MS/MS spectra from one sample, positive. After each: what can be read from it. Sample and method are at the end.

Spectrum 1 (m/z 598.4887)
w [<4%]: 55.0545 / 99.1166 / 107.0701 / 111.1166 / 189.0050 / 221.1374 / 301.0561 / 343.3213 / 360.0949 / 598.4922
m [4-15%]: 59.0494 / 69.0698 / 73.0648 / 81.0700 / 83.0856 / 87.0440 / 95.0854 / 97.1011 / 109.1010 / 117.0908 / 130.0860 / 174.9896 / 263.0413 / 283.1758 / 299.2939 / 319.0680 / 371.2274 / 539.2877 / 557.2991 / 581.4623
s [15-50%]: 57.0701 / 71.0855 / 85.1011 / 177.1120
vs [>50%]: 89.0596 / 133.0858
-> The ion is C31H68NO9+. Likely class: Organooxygen compounds. Observed at 8.5 min.
Assigned peaks: 57.0701: C4H9+; 59.0494: C3H7O+; 69.0698: C5H9+; 71.0855: C5H11+; 73.0648: C4H9O+; 81.0700: C6H9+; 83.0856: C6H11+; 85.1011: C6H13+; 87.0440: C4H7O2+; 95.0854: C7H11+; 97.1011: C7H13+; 109.1010: C8H13+; 117.0908: C6H13O2+; 299.2939: C19H39O2+; 371.2274: C16H35O9+; 581.4623: C31H65O9+ loss of NH3; 598.4922: precursor

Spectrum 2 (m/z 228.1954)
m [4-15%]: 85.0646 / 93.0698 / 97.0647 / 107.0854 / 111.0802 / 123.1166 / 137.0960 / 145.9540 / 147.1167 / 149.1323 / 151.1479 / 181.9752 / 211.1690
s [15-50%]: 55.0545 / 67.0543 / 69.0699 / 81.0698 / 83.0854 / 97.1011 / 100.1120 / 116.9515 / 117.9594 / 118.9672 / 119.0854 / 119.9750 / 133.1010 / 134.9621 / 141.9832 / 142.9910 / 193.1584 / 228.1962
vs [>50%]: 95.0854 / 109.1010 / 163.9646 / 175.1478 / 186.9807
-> The ion is C13H26NO2+. Observed at 9.0 min.
Assigned peaks: 55.0545: C4H7+; 67.0543: C5H7+; 69.0699: C5H9+; 81.0698: C6H9+; 83.0854: C6H11+; 85.0646: C5H9O+; 93.0698: C7H9+; 95.0854: C7H11+; 97.0647: C6H9O+; 97.1011: C7H13+; 100.1120: C6H14N+; 107.0854: C8H11+; 109.1010: C8H13+; 111.0802: C7H11O+; 119.0854: C9H11+; 123.1166: C9H15+; 133.1010: C10H13+ loss of C3H13NO2; 147.1167: C11H15+ loss of C2H11NO2; 149.1323: C11H17+ loss of C2H9NO2; 151.1479: C11H19+ loss of C2H7NO2; 175.1478: C13H19+ loss of 2 H2O + NH3; 193.1584: C13H21O+ loss of H2O + NH3; 211.1690: C13H23O2+ loss of NH3; 228.1962: precursor

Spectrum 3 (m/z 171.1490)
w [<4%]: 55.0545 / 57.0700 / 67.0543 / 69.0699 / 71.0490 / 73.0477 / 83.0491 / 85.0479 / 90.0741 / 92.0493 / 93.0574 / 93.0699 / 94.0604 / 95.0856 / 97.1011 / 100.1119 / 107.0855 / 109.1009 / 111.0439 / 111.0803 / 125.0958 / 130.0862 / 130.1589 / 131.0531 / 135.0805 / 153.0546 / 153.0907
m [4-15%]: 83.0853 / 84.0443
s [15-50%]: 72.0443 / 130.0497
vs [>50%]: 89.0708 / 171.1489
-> C9H19N2O+; most likely C9H18N2O as [M+H]+. No structure assigned. Observed at 8.6 min.
Assigned peaks: 55.0545: C4H7+; 72.0443: C3H6NO+ loss of C6H13N; 83.0853: C6H11+ loss of C3H8N2O; 84.0443: C4H6NO+ loss of C5H13N; 89.0708: C3H9N2O+ loss of C6H10; 171.1489: precursor
Structure candidates for C9H18N2O [M+H]+, most likely first: 3-Cyclohexyl-1,1-dimethylurea, CN(C)C(=O)NC1CCCCC1 (0.14); none of these (0.86)

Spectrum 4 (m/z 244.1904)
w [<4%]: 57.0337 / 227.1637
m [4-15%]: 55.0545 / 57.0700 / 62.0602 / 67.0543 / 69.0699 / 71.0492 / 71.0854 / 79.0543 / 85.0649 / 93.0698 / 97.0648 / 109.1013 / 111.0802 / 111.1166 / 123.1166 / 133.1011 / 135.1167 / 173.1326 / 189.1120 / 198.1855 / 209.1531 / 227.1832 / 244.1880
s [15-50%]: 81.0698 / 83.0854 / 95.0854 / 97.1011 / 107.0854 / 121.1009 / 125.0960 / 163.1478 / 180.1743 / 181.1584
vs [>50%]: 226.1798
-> C13H26NO3+; most likely C13H25NO3 as [M+H]+. No structure assigned. Likely class: Fatty Acyls. Observed at 8.7 min.
Assigned peaks: 55.0545: C4H7+; 57.0700: C4H9+; 62.0602: C2H8NO+; 67.0543: C5H7+; 69.0699: C5H9+; 71.0492: C4H7O+; 71.0854: C5H11+; 79.0543: C6H7+; 81.0698: C6H9+; 83.0854: C6H11+; 85.0649: C5H9O+; 93.0698: C7H9+; 95.0854: C7H11+; 97.0648: C6H9O+; 97.1011: C7H13+; 107.0854: C8H11+; 109.1013: C8H13+; 111.0802: C7H11O+; 111.1166: C8H15+; 121.1009: C9H13+; 123.1166: C9H15+; 125.0960: C8H13O+; 133.1011: C10H13+; 135.1167: C10H15+; 163.1478: C12H19+ loss of CH7NO3; 173.1326: C13H17+ loss of H9NO3; 180.1743: C12H22N+ loss of CH2O2 + H2O; 181.1584: C12H21O+ loss of CH5NO2; 198.1855: C12H24NO+ loss of CH2O2; 209.1531: C13H21O2+ loss of H2O + NH3; 226.1798: C13H24NO2+ loss of H2O; 244.1880: precursor
Structure candidates for C13H25NO3 [M+H]+, most likely first: 13-amino-13-oxotridecanoic acid, NC(=O)CCCCCCCCCCCC(=O)O (in silico) (0.21); none of these (0.79)

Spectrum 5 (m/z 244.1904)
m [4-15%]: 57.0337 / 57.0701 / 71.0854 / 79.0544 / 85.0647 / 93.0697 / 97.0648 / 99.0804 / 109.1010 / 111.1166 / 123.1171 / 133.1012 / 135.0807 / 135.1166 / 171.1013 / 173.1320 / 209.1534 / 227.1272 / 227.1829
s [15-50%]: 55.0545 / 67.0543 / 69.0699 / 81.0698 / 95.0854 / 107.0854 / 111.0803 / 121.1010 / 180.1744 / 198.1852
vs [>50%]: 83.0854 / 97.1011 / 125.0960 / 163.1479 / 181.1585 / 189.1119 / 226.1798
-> Level 3: related to the [M+H]+ ion of Brassylic acid, O=C(O)CCCCCCCCCCCC(=O)O, with +HN -O (-0.9840 Da). So [M+H]+ of C13H25NO3. The link is tentative. Observed at 8.5 min.
Assigned peaks: 55.0545: C4H7+; 57.0701: C4H9+; 67.0543: C5H7+; 69.0699: C5H9+; 71.0854: C5H11+; 79.0544: C6H7+; 81.0698: C6H9+; 83.0854: C6H11+; 85.0647: C5H9O+; 93.0697: C7H9+; 95.0854: C7H11+; 97.0648: C6H9O+; 97.1011: C7H13+; 107.0854: C8H11+; 109.1010: C8H13+; 111.0803: C7H11O+; 121.1010: C9H13+; 123.1171: C9H15+; 125.0960: C8H13O+; 135.1166: C10H15+; 163.1479: C12H19+ loss of CH7NO3; 173.1320: C13H17+ loss of H9NO3; 180.1744: C12H22N+ loss of CH2O2 + H2O; 181.1585: C12H21O+ loss of CH5NO2; 198.1852: C12H24NO+ loss of CH2O2; 209.1534: C13H21O2+ loss of H2O + NH3; 226.1798: C13H24NO2+ loss of H2O

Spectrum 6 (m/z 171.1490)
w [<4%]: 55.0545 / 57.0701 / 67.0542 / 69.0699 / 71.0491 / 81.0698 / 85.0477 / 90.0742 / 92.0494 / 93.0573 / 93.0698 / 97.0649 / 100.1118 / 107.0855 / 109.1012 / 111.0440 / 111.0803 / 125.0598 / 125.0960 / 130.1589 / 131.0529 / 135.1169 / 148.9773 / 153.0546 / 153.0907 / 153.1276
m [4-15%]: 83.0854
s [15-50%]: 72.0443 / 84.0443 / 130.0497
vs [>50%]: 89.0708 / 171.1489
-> C9H19N2O+; most likely C9H18N2O as [M+H]+. No structure assigned. Observed at 8.4 min.
Assigned peaks: 55.0545: C4H7+; 72.0443: C3H6NO+ loss of C6H13N; 83.0854: C6H11+ loss of C3H8N2O; 84.0443: C4H6NO+ loss of C5H13N; 89.0708: C3H9N2O+ loss of C6H10; 171.1489: precursor
Structure candidates for C9H18N2O [M+H]+, most likely first: 3-Cyclohexyl-1,1-dimethylurea, CN(C)C(=O)NC1CCCCC1 (0.14); none of these (0.86)

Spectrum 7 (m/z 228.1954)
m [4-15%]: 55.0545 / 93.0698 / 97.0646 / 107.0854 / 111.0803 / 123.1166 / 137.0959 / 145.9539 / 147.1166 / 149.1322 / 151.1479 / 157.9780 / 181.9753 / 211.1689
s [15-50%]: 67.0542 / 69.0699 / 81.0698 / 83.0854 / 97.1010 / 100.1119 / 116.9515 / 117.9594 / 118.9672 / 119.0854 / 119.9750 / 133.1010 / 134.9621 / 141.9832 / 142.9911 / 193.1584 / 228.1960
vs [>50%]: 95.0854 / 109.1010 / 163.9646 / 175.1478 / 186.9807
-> The ion is C13H26NO2+. Observed at 8.9 min.
Assigned peaks: 55.0545: C4H7+; 67.0542: C5H7+; 69.0699: C5H9+; 81.0698: C6H9+; 83.0854: C6H11+; 93.0698: C7H9+; 95.0854: C7H11+; 97.0646: C6H9O+; 97.1010: C7H13+; 100.1119: C6H14N+; 107.0854: C8H11+; 109.1010: C8H13+; 111.0803: C7H11O+; 119.0854: C9H11+; 123.1166: C9H15+; 133.1010: C10H13+ loss of C3H13NO2; 147.1166: C11H15+ loss of C2H11NO2; 149.1322: C11H17+ loss of C2H9NO2; 151.1479: C11H19+ loss of C2H7NO2; 175.1478: C13H19+ loss of 2 H2O + NH3; 193.1584: C13H21O+ loss of H2O + NH3; 211.1689: C13H23O2+ loss of NH3; 228.1960: precursor

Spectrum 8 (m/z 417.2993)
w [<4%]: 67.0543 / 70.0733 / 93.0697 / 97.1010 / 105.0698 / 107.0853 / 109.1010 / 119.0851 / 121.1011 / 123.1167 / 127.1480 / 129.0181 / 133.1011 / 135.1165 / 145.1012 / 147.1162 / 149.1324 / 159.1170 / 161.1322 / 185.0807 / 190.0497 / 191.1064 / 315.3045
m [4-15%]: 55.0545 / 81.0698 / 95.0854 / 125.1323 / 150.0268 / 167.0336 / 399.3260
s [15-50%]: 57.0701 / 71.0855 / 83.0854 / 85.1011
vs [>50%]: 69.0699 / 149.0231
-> Ion formula probably C26H41O4+. Observed at 8.2 min.
Assigned peaks: 55.0545: C4H7+; 57.0701: C4H9+; 69.0699: C5H9+; 71.0855: C5H11+; 81.0698: C6H9+; 83.0854: C6H11+; 85.1011: C6H13+; 95.0854: C7H11+; 125.1323: C9H17+; 149.0231: C8H5O3+; 167.0336: C8H7O4+

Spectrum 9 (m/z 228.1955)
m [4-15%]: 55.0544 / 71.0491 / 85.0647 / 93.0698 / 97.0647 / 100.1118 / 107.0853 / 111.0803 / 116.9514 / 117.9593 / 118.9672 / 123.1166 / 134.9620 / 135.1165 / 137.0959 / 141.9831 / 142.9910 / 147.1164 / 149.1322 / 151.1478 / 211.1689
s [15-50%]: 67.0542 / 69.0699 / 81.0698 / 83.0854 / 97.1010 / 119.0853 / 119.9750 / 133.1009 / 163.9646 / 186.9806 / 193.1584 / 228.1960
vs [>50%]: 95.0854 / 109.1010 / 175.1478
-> The ion is C13H26NO2+. Observed at 8.3 min.
Assigned peaks: 55.0544: C4H7+; 67.0542: C5H7+; 69.0699: C5H9+; 71.0491: C4H7O+; 81.0698: C6H9+; 83.0854: C6H11+; 85.0647: C5H9O+; 93.0698: C7H9+; 95.0854: C7H11+; 97.0647: C6H9O+; 97.1010: C7H13+; 100.1118: C6H14N+; 107.0853: C8H11+; 109.1010: C8H13+; 111.0803: C7H11O+; 119.0853: C9H11+; 123.1166: C9H15+; 133.1009: C10H13+ loss of C3H13NO2; 135.1165: C10H15+ loss of C3H11NO2; 147.1164: C11H15+ loss of C2H11NO2; 149.1322: C11H17+ loss of C2H9NO2; 151.1478: C11H19+ loss of C2H7NO2; 175.1478: C13H19+ loss of 2 H2O + NH3; 193.1584: C13H21O+ loss of H2O + NH3; 211.1689: C13H23O2+ loss of NH3; 228.1960: precursor

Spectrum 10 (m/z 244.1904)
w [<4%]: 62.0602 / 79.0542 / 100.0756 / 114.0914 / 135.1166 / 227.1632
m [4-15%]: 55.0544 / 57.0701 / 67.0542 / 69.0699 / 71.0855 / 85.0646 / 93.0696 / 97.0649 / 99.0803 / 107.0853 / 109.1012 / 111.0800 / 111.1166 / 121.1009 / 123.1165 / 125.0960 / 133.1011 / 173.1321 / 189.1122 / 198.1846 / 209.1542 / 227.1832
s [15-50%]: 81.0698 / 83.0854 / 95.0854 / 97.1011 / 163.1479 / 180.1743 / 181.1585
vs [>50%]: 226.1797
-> C13H26NO3+; most likely C13H25NO3 as [M+H]+. No structure assigned. Likely class: Fatty Acyls. Observed at 8.9 min.
Assigned peaks: 55.0544: C4H7+; 57.0701: C4H9+; 67.0542: C5H7+; 69.0699: C5H9+; 71.0855: C5H11+; 81.0698: C6H9+; 83.0854: C6H11+; 85.0646: C5H9O+; 93.0696: C7H9+; 95.0854: C7H11+; 97.0649: C6H9O+; 97.1011: C7H13+; 99.0803: C6H11O+; 107.0853: C8H11+; 109.1012: C8H13+; 111.0800: C7H11O+; 111.1166: C8H15+; 121.1009: C9H13+; 123.1165: C9H15+; 125.0960: C8H13O+; 133.1011: C10H13+; 163.1479: C12H19+ loss of CH7NO3; 173.1321: C13H17+ loss of H9NO3; 180.1743: C12H22N+ loss of CH2O2 + H2O; 181.1585: C12H21O+ loss of CH5NO2; 198.1846: C12H24NO+ loss of CH2O2; 209.1542: C13H21O2+ loss of H2O + NH3; 226.1797: C13H24NO2+ loss of H2O
Structure candidates for C13H25NO3 [M+H]+, most likely first: 13-amino-13-oxotridecanoic acid, NC(=O)CCCCCCCCCCCC(=O)O (in silico) (0.21); none of these (0.79)

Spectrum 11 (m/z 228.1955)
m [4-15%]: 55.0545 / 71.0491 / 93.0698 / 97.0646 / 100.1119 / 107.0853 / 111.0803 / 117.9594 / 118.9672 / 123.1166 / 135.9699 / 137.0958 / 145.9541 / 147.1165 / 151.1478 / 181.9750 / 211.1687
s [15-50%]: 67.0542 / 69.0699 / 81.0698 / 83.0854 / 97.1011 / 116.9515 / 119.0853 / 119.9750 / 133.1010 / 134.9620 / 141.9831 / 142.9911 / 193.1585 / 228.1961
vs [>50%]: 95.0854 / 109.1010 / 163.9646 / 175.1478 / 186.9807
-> The ion is C13H26NO2+. Observed at 8.7 min.
Assigned peaks: 55.0545: C4H7+; 67.0542: C5H7+; 69.0699: C5H9+; 71.0491: C4H7O+; 81.0698: C6H9+; 83.0854: C6H11+; 93.0698: C7H9+; 95.0854: C7H11+; 97.0646: C6H9O+; 97.1011: C7H13+; 100.1119: C6H14N+; 107.0853: C8H11+; 109.1010: C8H13+; 111.0803: C7H11O+; 119.0853: C9H11+; 123.1166: C9H15+; 133.1010: C10H13+ loss of C3H13NO2; 147.1165: C11H15+ loss of C2H11NO2; 151.1478: C11H19+ loss of C2H7NO2; 175.1478: C13H19+ loss of 2 H2O + NH3; 193.1585: C13H21O+ loss of H2O + NH3; 211.1687: C13H23O2+ loss of NH3; 228.1961: precursor

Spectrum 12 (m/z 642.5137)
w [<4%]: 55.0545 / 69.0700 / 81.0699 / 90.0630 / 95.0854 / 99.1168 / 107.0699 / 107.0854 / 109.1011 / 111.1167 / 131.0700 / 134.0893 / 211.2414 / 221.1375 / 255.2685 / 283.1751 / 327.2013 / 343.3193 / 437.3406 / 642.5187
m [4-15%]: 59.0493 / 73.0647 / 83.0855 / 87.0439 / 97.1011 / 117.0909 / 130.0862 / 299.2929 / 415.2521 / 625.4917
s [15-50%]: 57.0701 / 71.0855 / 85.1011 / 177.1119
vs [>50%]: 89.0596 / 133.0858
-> The ion is C33H72NO10+. Likely class: Organooxygen compounds. Observed at 8.5 min.
Assigned peaks: 57.0701: C4H9+; 59.0493: C3H7O+; 71.0855: C5H11+; 73.0647: C4H9O+; 83.0855: C6H11+; 85.1011: C6H13+; 87.0439: C4H7O2+; 89.0596: C4H9O2+; 97.1011: C7H13+; 117.0909: C6H13O2+; 133.0858: C6H13O3+; 177.1119: C8H17O4+; 299.2929: C19H39O2+; 415.2521: C18H39O10+; 642.5187: precursor

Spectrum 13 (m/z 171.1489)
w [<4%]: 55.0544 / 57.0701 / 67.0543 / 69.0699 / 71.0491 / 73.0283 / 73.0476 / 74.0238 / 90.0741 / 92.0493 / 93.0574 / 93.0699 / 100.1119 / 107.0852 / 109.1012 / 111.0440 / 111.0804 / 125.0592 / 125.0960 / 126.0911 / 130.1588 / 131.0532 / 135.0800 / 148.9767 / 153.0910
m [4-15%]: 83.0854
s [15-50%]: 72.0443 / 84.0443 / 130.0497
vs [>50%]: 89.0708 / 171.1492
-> C9H19N2O+; most likely C9H18N2O as [M+H]+. No structure assigned. Observed at 8.2 min.
Assigned peaks: 57.0701: C4H9+; 72.0443: C3H6NO+ loss of C6H13N; 83.0854: C6H11+ loss of C3H8N2O; 84.0443: C4H6NO+ loss of C5H13N; 89.0708: C3H9N2O+ loss of C6H10; 171.1492: precursor
Structure candidates for C9H18N2O [M+H]+, most likely first: 3-Cyclohexyl-1,1-dimethylurea, CN(C)C(=O)NC1CCCCC1 (0.14); none of these (0.86)

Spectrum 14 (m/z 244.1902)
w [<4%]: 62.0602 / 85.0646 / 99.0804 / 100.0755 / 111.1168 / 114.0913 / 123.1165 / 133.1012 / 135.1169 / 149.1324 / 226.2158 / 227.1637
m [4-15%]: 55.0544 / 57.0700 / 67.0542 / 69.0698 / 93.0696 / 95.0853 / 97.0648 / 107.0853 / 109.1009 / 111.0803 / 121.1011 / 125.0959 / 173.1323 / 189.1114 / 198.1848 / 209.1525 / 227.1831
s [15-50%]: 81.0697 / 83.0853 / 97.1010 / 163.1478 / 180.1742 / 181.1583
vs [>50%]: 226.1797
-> C13H26NO3+; most likely C13H25NO3 as [M+H]+. No structure assigned. Observed at 9.1 min.
Assigned peaks: 55.0544: C4H7+; 57.0700: C4H9+; 67.0542: C5H7+; 69.0698: C5H9+; 81.0697: C6H9+; 83.0853: C6H11+; 93.0696: C7H9+; 95.0853: C7H11+; 97.0648: C6H9O+; 97.1010: C7H13+; 107.0853: C8H11+; 109.1009: C8H13+; 111.0803: C7H11O+; 121.1011: C9H13+; 125.0959: C8H13O+; 163.1478: C12H19+ loss of CH7NO3; 173.1323: C13H17+ loss of H9NO3; 180.1742: C12H22N+ loss of CH2O2 + H2O; 181.1583: C12H21O+ loss of CH5NO2; 198.1848: C12H24NO+ loss of CH2O2; 209.1525: C13H21O2+ loss of H2O + NH3; 226.1797: C13H24NO2+ loss of H2O
Structure candidates for C13H25NO3 [M+H]+, most likely first: 12-formamidododecanoic acid, O=CNCCCCCCCCCCCC(=O)O (0.16); N-Undecanoylglycine, CCCCCCCCCCC(=O)NCC(=O)O (0.09); 13-amino-13-oxotridecanoic acid, NC(=O)CCCCCCCCCCCC(=O)O (in silico) (0.03); none of these (0.72)

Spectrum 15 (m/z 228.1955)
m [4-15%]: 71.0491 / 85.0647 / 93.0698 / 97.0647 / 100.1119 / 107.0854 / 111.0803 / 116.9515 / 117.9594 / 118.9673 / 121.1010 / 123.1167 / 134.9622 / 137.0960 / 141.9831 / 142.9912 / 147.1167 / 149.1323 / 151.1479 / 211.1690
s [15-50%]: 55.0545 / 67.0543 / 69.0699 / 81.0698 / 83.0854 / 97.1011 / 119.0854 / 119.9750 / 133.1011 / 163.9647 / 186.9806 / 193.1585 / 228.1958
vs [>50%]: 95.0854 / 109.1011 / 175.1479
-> The ion is C13H26NO2+. Likely class: Fatty Acyls. Observed at 8.5 min.
Assigned peaks: 55.0545: C4H7+; 67.0543: C5H7+; 69.0699: C5H9+; 71.0491: C4H7O+; 81.0698: C6H9+; 83.0854: C6H11+; 85.0647: C5H9O+; 93.0698: C7H9+; 95.0854: C7H11+; 97.0647: C6H9O+; 97.1011: C7H13+; 100.1119: C6H14N+; 107.0854: C8H11+; 109.1011: C8H13+; 111.0803: C7H11O+; 119.0854: C9H11+; 121.1010: C9H13+; 123.1167: C9H15+; 133.1011: C10H13+ loss of C3H13NO2; 147.1167: C11H15+ loss of C2H11NO2; 149.1323: C11H17+ loss of C2H9NO2; 151.1479: C11H19+ loss of C2H7NO2; 175.1479: C13H19+ loss of 2 H2O + NH3; 193.1585: C13H21O+ loss of H2O + NH3; 211.1690: C13H23O2+ loss of NH3; 228.1958: precursor

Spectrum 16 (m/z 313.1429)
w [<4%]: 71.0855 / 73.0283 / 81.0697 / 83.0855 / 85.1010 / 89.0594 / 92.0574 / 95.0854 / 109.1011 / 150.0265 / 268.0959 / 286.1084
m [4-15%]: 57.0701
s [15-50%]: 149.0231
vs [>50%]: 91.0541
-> The ion is C19H21O4+. Likely class: Benzene and substituted derivatives. Observed at 9.1 min.
Assigned peaks: 57.0701: C4H9+; 91.0541: C7H7+; 149.0231: C8H5O3+

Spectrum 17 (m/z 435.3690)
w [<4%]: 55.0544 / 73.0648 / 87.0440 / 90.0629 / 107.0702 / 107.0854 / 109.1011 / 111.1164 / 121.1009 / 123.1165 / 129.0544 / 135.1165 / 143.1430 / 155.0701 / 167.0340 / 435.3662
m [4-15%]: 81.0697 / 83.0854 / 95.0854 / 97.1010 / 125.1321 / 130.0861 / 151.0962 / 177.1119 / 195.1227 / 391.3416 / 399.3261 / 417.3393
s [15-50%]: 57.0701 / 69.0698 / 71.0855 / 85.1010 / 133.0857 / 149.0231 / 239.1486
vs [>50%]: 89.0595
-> The ion is C24H51O6+. Likely class: Organooxygen compounds. Observed at 8.2 min.
Assigned peaks: 57.0701: C4H9+; 69.0698: C5H9+; 71.0855: C5H11+; 81.0697: C6H9+; 83.0854: C6H11+; 85.1010: C6H13+; 95.0854: C7H11+; 97.1010: C7H13+; 125.1321: C9H17+; 151.0962: C6H15O4+; 195.1227: C8H19O5+; 239.1486: C10H23O6+; 391.3416: C22H47O5+ loss of C2H4O; 435.3662: precursor

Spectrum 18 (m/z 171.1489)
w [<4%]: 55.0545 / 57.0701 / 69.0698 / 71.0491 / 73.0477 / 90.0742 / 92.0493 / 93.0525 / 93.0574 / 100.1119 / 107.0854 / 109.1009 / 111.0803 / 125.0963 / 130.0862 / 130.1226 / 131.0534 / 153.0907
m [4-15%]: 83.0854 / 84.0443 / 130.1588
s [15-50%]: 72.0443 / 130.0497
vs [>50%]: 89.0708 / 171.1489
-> C9H19N2O+; most likely C9H18N2O as [M+H]+. No structure assigned. Observed at 8.9 min.
Assigned peaks: 72.0443: C3H6NO+ loss of C6H13N; 83.0854: C6H11+ loss of C3H8N2O; 84.0443: C4H6NO+ loss of C5H13N; 89.0708: C3H9N2O+ loss of C6H10; 171.1489: precursor
Structure candidates for C9H18N2O [M+H]+, most likely first: 3-Cyclohexyl-1,1-dimethylurea, CN(C)C(=O)NC1CCCCC1 (0.14); none of these (0.86)

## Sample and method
Source given for the study: built environment
Mass spectrometer: Q Exactive
Method: C18 positive ESI Q Exactive Plus
Setting: research building
Extract: 50% ethanol
Surface location: floor_by_exit
Material: linoleum surface swab
Project: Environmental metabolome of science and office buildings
Tags: built environment
MassIVE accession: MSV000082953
